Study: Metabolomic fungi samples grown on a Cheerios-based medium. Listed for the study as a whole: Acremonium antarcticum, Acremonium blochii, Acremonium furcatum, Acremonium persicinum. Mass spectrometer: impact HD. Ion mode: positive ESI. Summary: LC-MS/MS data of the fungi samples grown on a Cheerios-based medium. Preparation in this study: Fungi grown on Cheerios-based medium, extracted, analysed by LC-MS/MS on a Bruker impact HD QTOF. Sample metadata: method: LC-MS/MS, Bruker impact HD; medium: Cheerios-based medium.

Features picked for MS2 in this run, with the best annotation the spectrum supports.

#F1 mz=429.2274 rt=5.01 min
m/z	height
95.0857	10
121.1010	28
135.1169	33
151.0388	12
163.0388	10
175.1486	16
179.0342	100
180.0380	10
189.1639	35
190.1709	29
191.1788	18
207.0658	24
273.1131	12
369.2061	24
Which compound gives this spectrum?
[M+H]+ of C25H32O6; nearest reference C1CC2(C)C(CCC(C)C23Cc2c(O)cc4c(c2O3)COC4=O)C(C)(C)C1OC(C)=O, or a close isomer.
Assigned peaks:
369.2061: C23H29O4+
273.1131: C16H17O4+
207.0658: C11H11O4+
191.1788: C14H23+
189.1639: C14H21+
179.0342: C9H7O4+
175.1486: C13H19+
163.0388: C9H7O3+
151.0388: C8H7O3+
135.1169: C10H15+
121.1010: C9H13+
95.0857: C7H11+

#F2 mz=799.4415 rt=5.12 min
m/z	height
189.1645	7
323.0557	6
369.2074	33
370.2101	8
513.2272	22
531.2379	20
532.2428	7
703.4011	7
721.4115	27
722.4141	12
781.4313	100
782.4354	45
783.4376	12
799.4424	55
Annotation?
The ion is C48H63O10+.
Assigned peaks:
799.4424: C48H63O10+ (precursor)
781.4313: C48H61O9+
721.4115: C46H57O7+
703.4011: C46H55O6+
531.2379: C32H35O7+
513.2272: C32H33O6+
369.2074: C23H29O4+
323.0557: C18H11O6+
189.1645: C14H21+

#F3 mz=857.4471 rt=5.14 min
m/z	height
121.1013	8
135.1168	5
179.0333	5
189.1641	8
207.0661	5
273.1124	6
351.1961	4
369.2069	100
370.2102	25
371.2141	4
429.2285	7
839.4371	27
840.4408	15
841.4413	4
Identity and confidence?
The ion is C50H65O12+.
Assigned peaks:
839.4371: C50H63O11+
369.2069: C23H29O4+
351.1961: C23H27O3+
273.1124: C16H17O4+
207.0661: C11H11O4+
189.1641: C14H21+
179.0333: C9H7O4+
135.1168: C10H15+
121.1013: C9H13+

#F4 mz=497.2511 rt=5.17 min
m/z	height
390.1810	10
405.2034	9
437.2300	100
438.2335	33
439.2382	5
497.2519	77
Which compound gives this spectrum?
Likely formula C27H38O7 ([M+Na]+, ion C27H38NaO7+).

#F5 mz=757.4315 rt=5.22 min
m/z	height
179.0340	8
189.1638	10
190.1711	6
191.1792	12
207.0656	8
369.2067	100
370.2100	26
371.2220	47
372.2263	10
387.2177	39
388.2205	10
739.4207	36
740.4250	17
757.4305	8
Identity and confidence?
Likely formula C46H60O9 ([M+H]+, ion C46H61O9+).
Assigned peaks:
757.4305: C46H61O9+ (precursor)
739.4207: C46H59O8+
387.2177: C23H31O5+
371.2220: C23H31O4+
369.2067: C23H29O4+
207.0656: C11H11O4+
191.1792: C14H23+
189.1638: C14H21+
179.0340: C9H7O4+

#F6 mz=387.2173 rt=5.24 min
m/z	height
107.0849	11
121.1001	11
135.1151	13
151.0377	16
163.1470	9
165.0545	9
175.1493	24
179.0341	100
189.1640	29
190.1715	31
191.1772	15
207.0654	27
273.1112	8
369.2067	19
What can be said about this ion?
The ion is C23H31O5+.
Assigned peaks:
369.2067: C23H29O4+
273.1112: C16H17O4+
207.0654: C11H11O4+
189.1640: C14H21+
179.0341: C9H7O4+
165.0545: C9H9O3+
163.1470: C12H19+
151.0377: C8H7O3+
121.1001: C9H13+
107.0849: C8H11+

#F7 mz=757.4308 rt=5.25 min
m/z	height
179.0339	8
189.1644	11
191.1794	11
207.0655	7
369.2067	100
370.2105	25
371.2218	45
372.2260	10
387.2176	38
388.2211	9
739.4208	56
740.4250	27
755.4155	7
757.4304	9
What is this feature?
Likely formula C46H60O9 ([M+H]+, ion C46H61O9+).
Assigned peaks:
757.4304: C46H61O9+ (precursor)
739.4208: C46H59O8+
387.2176: C23H31O5+
371.2218: C23H31O4+
369.2067: C23H29O4+
207.0655: C11H11O4+
191.1794: C14H23+
189.1644: C14H21+
179.0339: C9H7O4+

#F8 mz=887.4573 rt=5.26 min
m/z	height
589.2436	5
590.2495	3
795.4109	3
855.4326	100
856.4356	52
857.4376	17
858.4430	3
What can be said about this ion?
Not annotated.

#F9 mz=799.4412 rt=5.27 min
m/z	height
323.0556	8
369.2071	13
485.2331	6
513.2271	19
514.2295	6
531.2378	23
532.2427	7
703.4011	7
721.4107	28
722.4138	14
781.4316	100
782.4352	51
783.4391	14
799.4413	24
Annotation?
The ion is C48H63O10+.
Assigned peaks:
799.4413: C48H63O10+ (precursor)
781.4316: C48H61O9+
721.4107: C46H57O7+
703.4011: C46H55O6+
531.2378: C32H35O7+
513.2271: C32H33O6+
369.2071: C23H29O4+
323.0556: C18H11O6+

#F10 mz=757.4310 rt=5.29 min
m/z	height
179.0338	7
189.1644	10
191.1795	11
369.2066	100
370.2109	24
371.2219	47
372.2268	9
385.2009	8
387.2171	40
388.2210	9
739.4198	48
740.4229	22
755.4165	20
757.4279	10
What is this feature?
Likely formula C46H60O9 ([M+H]+, ion C46H61O9+).
Assigned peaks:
757.4279: C46H61O9+ (precursor)
739.4198: C46H59O8+
387.2171: C23H31O5+
385.2009: C23H29O5+
371.2219: C23H31O4+
369.2066: C23H29O4+
191.1795: C14H23+
189.1644: C14H21+
179.0338: C9H7O4+

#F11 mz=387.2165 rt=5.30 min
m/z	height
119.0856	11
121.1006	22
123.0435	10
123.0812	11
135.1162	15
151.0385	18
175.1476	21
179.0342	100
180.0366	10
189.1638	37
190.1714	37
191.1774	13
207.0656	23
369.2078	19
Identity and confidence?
The ion is C23H31O5+.
Assigned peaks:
369.2078: C23H29O4+
207.0656: C11H11O4+
189.1638: C14H21+
179.0342: C9H7O4+
175.1476: C13H19+
151.0385: C8H7O3+
135.1162: C10H15+
123.0812: C8H11O+
121.1006: C9H13+
119.0856: C9H11+

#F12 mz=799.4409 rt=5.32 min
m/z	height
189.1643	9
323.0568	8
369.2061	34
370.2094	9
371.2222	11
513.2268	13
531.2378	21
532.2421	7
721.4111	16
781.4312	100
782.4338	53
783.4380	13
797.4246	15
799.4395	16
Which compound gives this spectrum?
The ion is C48H63O10+.
Assigned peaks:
799.4395: C48H63O10+ (precursor)
781.4312: C48H61O9+
721.4111: C46H57O7+
531.2378: C32H35O7+
513.2268: C32H33O6+
371.2222: C23H31O4+
369.2061: C23H29O4+
323.0568: C18H11O6+
189.1643: C14H21+

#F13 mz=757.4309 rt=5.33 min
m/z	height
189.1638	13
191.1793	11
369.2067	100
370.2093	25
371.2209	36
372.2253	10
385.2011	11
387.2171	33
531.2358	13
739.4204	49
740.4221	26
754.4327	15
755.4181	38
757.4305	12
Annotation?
Likely formula C46H60O9 ([M+H]+, ion C46H61O9+).
Assigned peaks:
757.4305: C46H61O9+ (precursor)
739.4204: C46H59O8+
531.2358: C32H35O7+
387.2171: C23H31O5+
385.2011: C23H29O5+
371.2209: C23H31O4+
369.2067: C23H29O4+
191.1793: C14H23+
189.1638: C14H21+

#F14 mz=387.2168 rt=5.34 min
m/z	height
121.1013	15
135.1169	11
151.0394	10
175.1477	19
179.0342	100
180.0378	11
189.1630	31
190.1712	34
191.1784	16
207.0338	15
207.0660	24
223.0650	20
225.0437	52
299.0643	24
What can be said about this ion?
Likely formula C23H30O5 ([M+H]+, ion C23H31O5+).
Chance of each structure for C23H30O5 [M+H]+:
Stachybotrydial, CC1CCC2C(C)(C)C(O)CCC2(C)C12Cc1c(O)cc(C=O)c(C=O)c1O2: 0.15
Stachybotrane A, CC1CCC2C(C)(C)C(O)CCC2(C)C12Cc1c(O)cc3c(c1O2)COC3=O: 0.13
Stachartin B, CC1CCC2C(C)(C)C(O)CCC2(C)C12Cc1c(O)cc3c(c1O2)C(=O)OC3: 0.11
not listed: 0.61
Assigned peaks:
207.0660: C11H11O4+
191.1784: C14H23+
189.1630: C14H21+
179.0342: C9H7O4+
175.1477: C13H19+
151.0394: C8H7O3+
135.1169: C10H15+
121.1013: C9H13+

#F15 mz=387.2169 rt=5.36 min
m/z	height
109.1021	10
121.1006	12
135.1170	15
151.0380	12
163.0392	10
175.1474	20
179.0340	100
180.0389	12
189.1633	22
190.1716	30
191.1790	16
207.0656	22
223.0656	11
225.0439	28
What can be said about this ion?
The ion is C23H31O5+.
Assigned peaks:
207.0656: C11H11O4+
191.1790: C14H23+
189.1633: C14H21+
179.0340: C9H7O4+
175.1474: C13H19+
163.0392: C9H7O3+
151.0380: C8H7O3+
135.1170: C10H15+
121.1006: C9H13+
109.1021: C8H13+

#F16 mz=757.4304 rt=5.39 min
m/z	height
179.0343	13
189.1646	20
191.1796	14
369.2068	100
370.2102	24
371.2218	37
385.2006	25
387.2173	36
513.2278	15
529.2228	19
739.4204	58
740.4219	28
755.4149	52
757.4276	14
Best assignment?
Likely formula C46H60O9 ([M+H]+, ion C46H61O9+).
Assigned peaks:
757.4276: C46H61O9+ (precursor)
739.4204: C46H59O8+
529.2228: C32H33O7+
513.2278: C32H33O6+
387.2173: C23H31O5+
385.2006: C23H29O5+
371.2218: C23H31O4+
369.2068: C23H29O4+
191.1796: C14H23+
189.1646: C14H21+
179.0343: C9H7O4+

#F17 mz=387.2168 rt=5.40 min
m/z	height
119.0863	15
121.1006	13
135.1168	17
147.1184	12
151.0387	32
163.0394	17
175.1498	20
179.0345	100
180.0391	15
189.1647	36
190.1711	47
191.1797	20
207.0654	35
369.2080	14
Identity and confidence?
The ion is C23H31O5+.
Assigned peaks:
369.2080: C23H29O4+
207.0654: C11H11O4+
191.1797: C14H23+
189.1647: C14H21+
179.0345: C9H7O4+
163.0394: C9H7O3+
151.0387: C8H7O3+
135.1168: C10H15+
121.1006: C9H13+
119.0863: C9H11+

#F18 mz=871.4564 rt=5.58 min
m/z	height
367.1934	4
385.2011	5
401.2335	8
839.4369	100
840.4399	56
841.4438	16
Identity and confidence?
No annotation.

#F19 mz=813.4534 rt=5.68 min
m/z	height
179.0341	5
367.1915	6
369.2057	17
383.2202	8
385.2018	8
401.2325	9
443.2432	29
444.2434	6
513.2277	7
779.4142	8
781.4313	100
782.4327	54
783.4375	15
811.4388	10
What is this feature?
Likely formula C49H64O10 ([M+H]+, ion C49H65O10+). Likely class: Prenol lipids.
Assigned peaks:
781.4313: C48H61O9+
779.4142: C48H59O9+
513.2277: C32H33O6+
443.2432: C26H35O6+
401.2325: C24H33O5+
385.2018: C23H29O5+
383.2202: C24H31O4+
369.2057: C23H29O4+
367.1915: C23H27O4+
179.0341: C9H7O4+

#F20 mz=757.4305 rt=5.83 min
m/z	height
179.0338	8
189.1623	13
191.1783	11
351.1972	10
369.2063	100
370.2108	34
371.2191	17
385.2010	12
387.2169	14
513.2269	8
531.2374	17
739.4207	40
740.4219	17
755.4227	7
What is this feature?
Likely formula C46H60O9 ([M+H]+, ion C46H61O9+).
Assigned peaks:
739.4207: C46H59O8+
531.2374: C32H35O7+
513.2269: C32H33O6+
387.2169: C23H31O5+
385.2010: C23H29O5+
371.2191: C23H31O4+
369.2063: C23H29O4+
351.1972: C23H27O3+
191.1783: C14H23+
189.1623: C14H21+
179.0338: C9H7O4+

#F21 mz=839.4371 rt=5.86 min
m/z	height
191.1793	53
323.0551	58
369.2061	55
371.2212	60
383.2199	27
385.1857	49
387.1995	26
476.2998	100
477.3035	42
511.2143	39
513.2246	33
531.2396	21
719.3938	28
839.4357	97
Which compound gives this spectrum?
Not annotated.

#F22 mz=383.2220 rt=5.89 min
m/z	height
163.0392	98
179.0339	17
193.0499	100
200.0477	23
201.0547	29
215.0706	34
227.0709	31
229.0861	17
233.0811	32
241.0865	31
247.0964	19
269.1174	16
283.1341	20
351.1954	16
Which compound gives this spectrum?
The ion is C24H31O4+.
Assigned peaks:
351.1954: C23H27O3+
283.1341: C18H19O3+
269.1174: C17H17O3+
247.0964: C14H15O4+
241.0865: C15H13O3+
233.0811: C13H13O4+
229.0861: C14H13O3+
227.0709: C14H11O3+
215.0706: C13H11O3+
201.0547: C12H9O3+
193.0499: C10H9O4+
179.0339: C9H7O4+
163.0392: C9H7O3+

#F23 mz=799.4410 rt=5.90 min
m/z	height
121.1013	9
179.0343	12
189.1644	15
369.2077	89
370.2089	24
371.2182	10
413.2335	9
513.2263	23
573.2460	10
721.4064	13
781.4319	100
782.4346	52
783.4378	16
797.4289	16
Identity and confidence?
The ion is C48H63O10+.
Assigned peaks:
781.4319: C48H61O9+
721.4064: C46H57O7+
573.2460: C34H37O8+
513.2263: C32H33O6+
413.2335: C25H33O5+
371.2182: C23H31O4+
369.2077: C23H29O4+
189.1644: C14H21+
179.0343: C9H7O4+
121.1013: C9H13+

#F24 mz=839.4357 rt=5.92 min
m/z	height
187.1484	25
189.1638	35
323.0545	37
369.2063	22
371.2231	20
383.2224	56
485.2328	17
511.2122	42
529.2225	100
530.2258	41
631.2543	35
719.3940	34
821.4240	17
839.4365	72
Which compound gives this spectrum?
No confident match or formula.

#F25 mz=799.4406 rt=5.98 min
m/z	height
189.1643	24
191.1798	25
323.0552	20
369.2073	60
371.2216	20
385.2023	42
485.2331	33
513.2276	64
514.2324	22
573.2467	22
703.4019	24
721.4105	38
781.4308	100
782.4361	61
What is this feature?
The ion is C48H63O10+.
Assigned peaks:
781.4308: C48H61O9+
721.4105: C46H57O7+
703.4019: C46H55O6+
573.2467: C34H37O8+
513.2276: C32H33O6+
385.2023: C23H29O5+
371.2216: C23H31O4+
369.2073: C23H29O4+
323.0552: C18H11O6+
191.1798: C14H23+
189.1643: C14H21+

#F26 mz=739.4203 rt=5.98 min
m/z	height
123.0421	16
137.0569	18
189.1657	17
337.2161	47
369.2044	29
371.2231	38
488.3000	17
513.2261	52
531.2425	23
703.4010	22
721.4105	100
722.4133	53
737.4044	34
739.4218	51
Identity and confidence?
Ion C45H54F3N4O2+; neutral C45H53F3N4O2, RDBE 20; structure open.
Assigned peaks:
739.4218: C45H54F3N4O2+ (precursor)
721.4105: C45H52F3N4O+
703.4010: C45H50F3N4+
531.2425: C35H32FN2O2+
513.2261: C31H28F3N4+
337.2161: C23H29O2+
189.1657: C11H22FO+
137.0569: C6H8F3+

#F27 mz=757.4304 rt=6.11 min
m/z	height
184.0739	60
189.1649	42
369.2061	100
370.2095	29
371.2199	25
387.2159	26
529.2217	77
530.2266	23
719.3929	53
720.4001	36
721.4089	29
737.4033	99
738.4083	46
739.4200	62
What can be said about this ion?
Ion C45H56F3N4O3+; neutral C45H55F3N4O3, RDBE 19; structure open.
Assigned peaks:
739.4200: C45H54F3N4O2+
721.4089: C45H52F3N4O+
529.2217: C31H28F3N4O+

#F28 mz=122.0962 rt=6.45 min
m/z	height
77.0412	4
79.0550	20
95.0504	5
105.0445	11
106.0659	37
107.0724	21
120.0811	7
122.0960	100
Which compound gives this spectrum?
Likely formula C8H11N ([M+H]+, ion C8H12N+).
Chance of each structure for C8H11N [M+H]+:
2,4,6-Trimethylpyridine, Cc1cc(C)nc(C)c1: 0.21
3,5-Xylidine, Cc1cc(C)cc(N)c1: 0.04
2,3-Xylidine, Cc1cccc(N)c1C: 0.03
2,4-Dimethylaniline, Cc1ccc(N)c(C)c1: 0.03
not listed: 0.69
Assigned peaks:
122.0960: C8H12N+ (precursor)
106.0659: C7H8N+
79.0550: C6H7+

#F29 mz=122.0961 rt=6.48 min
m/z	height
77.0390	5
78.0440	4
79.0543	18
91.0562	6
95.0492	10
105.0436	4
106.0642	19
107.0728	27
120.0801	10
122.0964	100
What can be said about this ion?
Likely formula C8H11N ([M+H]+, ion C8H12N+).
Chance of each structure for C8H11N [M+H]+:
2,4,6-Trimethylpyridine, Cc1cc(C)nc(C)c1: 0.21
3,5-Xylidine, Cc1cc(C)cc(N)c1: 0.04
2,3-Xylidine, Cc1cccc(N)c1C: 0.03
2,4-Dimethylaniline, Cc1ccc(N)c(C)c1: 0.03
not listed: 0.69
Assigned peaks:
122.0964: C8H12N+ (precursor)
106.0642: C7H8N+
79.0543: C6H7+
77.0390: C6H5+

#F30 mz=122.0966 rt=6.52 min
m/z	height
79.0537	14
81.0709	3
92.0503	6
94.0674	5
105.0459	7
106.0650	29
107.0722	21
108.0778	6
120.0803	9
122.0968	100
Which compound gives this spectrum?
Likely formula C8H11N ([M+H]+, ion C8H12N+). Likely class: Pyridines and derivatives.
Chance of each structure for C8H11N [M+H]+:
2,4,6-Trimethylpyridine, Cc1cc(C)nc(C)c1: 0.38
2,3,6-trimethylpyridine, Cc1ccc(C)c(C)n1: 0.04
not listed: 0.58
Assigned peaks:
122.0968: C8H12N+ (precursor)
106.0650: C7H8N+
92.0503: C6H6N+
81.0709: C6H9+
79.0537: C6H7+

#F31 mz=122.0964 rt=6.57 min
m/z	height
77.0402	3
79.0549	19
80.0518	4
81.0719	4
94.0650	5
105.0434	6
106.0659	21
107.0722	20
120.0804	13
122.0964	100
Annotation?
The ion is C8H12N+.
Assigned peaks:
122.0964: C8H12N+ (precursor)
106.0659: C7H8N+
94.0650: C6H8N+
79.0549: C6H7+

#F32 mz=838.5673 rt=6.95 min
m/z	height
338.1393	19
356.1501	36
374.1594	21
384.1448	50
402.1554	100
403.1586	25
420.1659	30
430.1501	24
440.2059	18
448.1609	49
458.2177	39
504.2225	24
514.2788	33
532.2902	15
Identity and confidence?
Unassigned.

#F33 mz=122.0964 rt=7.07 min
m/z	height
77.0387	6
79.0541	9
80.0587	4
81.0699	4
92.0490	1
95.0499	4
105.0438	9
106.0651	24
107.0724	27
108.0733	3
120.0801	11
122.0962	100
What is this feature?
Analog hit: 3,5-Dimethylpyridine | Cc1cncc(C)c1 | [M+H]+ | delta +14.0157 | +CH2. Formula C8H11N, [M+H]+. Probably one more CH2 (methylated form or homolog); the site is not known. The scaffold is a hypothesis.
Assigned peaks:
122.0962: C8H12N+ (precursor)
106.0651: C7H8N+
92.0490: C6H6N+
81.0699: C6H9+
79.0541: C6H7+
77.0387: C6H5+
